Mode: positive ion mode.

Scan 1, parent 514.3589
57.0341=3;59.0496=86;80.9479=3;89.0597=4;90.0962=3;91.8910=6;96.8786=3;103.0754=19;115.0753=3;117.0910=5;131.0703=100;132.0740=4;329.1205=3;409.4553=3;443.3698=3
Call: Likely formula C24H48O10 ([M+NH4]+, ion C24H52NO10+). (p = 0.97). RT = 3.8 min.
Possible structures for C24H48O10 [M+NH4]+ (probability): CC(O)COC(C)COC(C)COC(C)COC(C)COC(C)COC(C)COC(C)C(=O)O (in silico) (16%); CC(O)COC(C)COC(C)COC(C)C(=O)OC(C)COC(C)COC(C)COC(C)CO (8%); CC(O)COC(C)COC(C)COC(C)COC(C)COC(C)COC(C)COCCC(=O)O (4%); none of these (72%)
Peaks: 59.0496 = C3H7O+; 103.0754 = C5H11O2+; 117.0910 = C6H13O2+; 131.0703 = C6H11O3+

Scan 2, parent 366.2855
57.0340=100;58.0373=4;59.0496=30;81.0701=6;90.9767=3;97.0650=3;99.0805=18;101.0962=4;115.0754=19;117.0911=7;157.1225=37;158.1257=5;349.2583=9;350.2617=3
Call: Likely formula C18H36O6 ([M+NH4]+, ion C18H40NO6+). (p = 0.99). RT = 4.0 min.
Possible structures for C18H36O6 [M+NH4]+ (probability): C=CCOCC(C)OCC(C)OCC(C)OCC(C)OCC(C)O (38%); C=CCOC(C)COC(C)COC(C)COC(C)COC(C)CO (17%); CC1COC(C)COC(C)COC(C)COC(C)COC(C)CO1 (16%); none of these (29%)
Peaks: 57.0340 = C3H5O+; 59.0496 = C3H7O+; 81.0701 = C6H9+; 99.0805 = C6H11O+; 115.0754 = C6H11O2+; 117.0911 = C6H13O2+; 157.1225 = C9H17O2+; 349.2583 = C18H37O6+

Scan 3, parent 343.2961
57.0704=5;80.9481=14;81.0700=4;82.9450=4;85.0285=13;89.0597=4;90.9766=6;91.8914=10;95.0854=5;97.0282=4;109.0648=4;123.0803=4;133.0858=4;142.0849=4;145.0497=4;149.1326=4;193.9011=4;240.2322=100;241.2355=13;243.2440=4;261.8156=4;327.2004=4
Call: Composition C19H39N2O3+; not identified further. Likely class: Carboxylic acids and derivatives. (p = 0.99). RT = 4.1 min.
Peaks: 57.0704 = C4H9+; 85.0285 = C4H5O2+; 95.0854 = C7H11+; 97.0282 = C5H5O2+; 240.2322 = C15H30NO+

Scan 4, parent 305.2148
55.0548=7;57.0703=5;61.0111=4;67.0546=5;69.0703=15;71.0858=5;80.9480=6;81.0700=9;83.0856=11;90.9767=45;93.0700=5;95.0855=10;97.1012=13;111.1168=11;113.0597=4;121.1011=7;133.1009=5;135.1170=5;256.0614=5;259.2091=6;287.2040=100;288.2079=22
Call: Likely formula C16H32O3S ([M+H]+, ion C16H33O3S+). (p = 0.92). RT = 4.5 min.
Peaks: 55.0548 = C4H7+; 57.0703 = C4H9+; 61.0111 = C2H5S+; 67.0546 = C5H7+; 69.0703 = C5H9+; 71.0858 = C5H11+; 81.0700 = C6H9+; 83.0856 = C6H11+; 93.0700 = C7H9+; 95.0855 = C7H11+; 97.1012 = C7H13+; 111.1168 = C8H15+; 113.0597 = C6H9O2+; 121.1011 = C9H13+; 133.1009 = C10H13+; 135.1170 = C10H15+; 259.2091 = C15H31OS+; 287.2040 = C16H31O2S+

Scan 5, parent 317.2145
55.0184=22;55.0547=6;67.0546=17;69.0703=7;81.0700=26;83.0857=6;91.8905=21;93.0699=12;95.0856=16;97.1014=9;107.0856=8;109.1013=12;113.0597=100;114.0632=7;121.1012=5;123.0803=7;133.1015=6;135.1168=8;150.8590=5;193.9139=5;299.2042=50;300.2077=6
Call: Precursor ion composition C17H33O3S+; no structure assigned. RT = 4.5 min.
Peaks: 55.0184 = C3H3O+; 55.0547 = C4H7+; 67.0546 = C5H7+; 69.0703 = C5H9+; 81.0700 = C6H9+; 83.0857 = C6H11+; 93.0699 = C7H9+; 95.0856 = C7H11+; 97.1014 = C7H13+; 107.0856 = C8H11+; 109.1013 = C8H13+; 113.0597 = C6H9O2+; 121.1012 = C9H13+; 123.0803 = C8H11O+; 133.1015 = C10H13+; 135.1168 = C10H15+; 299.2042 = C17H31O2S+

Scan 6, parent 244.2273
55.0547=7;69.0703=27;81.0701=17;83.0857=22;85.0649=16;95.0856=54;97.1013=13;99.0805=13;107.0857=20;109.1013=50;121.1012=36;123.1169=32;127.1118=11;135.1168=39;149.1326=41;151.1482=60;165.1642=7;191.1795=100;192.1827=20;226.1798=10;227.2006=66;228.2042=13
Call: Composition C14H30NO2+; not identified further. (p = 1.00). RT = 4.7 min.
Peaks: 55.0547 = C4H7+; 69.0703 = C5H9+; 81.0701 = C6H9+; 83.0857 = C6H11+; 85.0649 = C5H9O+; 95.0856 = C7H11+; 97.1013 = C7H13+; 99.0805 = C6H11O+; 107.0857 = C8H11+; 109.1013 = C8H13+; 121.1012 = C9H13+; 123.1169 = C9H15+; 127.1118 = C8H15O+; 149.1326 = C11H17+; 151.1482 = C11H19+; 165.1642 = C12H21+; 191.1795 = C14H23+; 227.2006 = C14H27O2+

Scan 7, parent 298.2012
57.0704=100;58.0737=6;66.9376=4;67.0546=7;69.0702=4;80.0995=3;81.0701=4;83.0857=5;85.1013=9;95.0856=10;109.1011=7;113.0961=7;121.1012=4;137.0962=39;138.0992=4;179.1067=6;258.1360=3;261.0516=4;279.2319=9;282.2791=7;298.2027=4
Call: Likely formula C16H24O4 ([M+NH4]+, ion C16H28NO4+). (p = 0.93). RT = 4.7 min.
Peaks: 57.0704 = C4H9+; 67.0546 = C5H7+; 81.0701 = C6H9+; 83.0857 = C6H11+; 85.1013 = C6H13+; 95.0856 = C7H11+; 109.1011 = C8H13+; 113.0961 = C7H13O+; 121.1012 = C9H13+; 137.0962 = C9H13O+; 179.1067 = C11H15O2+; 298.2027 = precursor

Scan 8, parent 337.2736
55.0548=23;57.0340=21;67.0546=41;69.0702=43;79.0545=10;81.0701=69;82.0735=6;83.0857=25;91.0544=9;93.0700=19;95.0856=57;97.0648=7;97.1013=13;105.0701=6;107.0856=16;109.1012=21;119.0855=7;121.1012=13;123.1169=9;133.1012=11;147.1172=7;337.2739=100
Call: Composition C21H37O3+; not identified further. May be an in-source fragment. (p = 1.00). RT = 4.8 min.
Peaks: 55.0548 = C4H7+; 57.0340 = C3H5O+; 67.0546 = C5H7+; 69.0702 = C5H9+; 79.0545 = C6H7+; 81.0701 = C6H9+; 83.0857 = C6H11+; 91.0544 = C7H7+; 93.0700 = C7H9+; 95.0856 = C7H11+; 97.0648 = C6H9O+; 97.1013 = C7H13+; 105.0701 = C8H9+; 107.0856 = C8H11+; 109.1012 = C8H13+; 119.0855 = C9H11+; 121.1012 = C9H13+; 123.1169 = C9H15+; 133.1012 = C10H13+; 147.1172 = C11H15+; 337.2739 = precursor

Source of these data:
Organism: Homo sapiens
Acquired on: Q Exactive
Run details: material: human milk
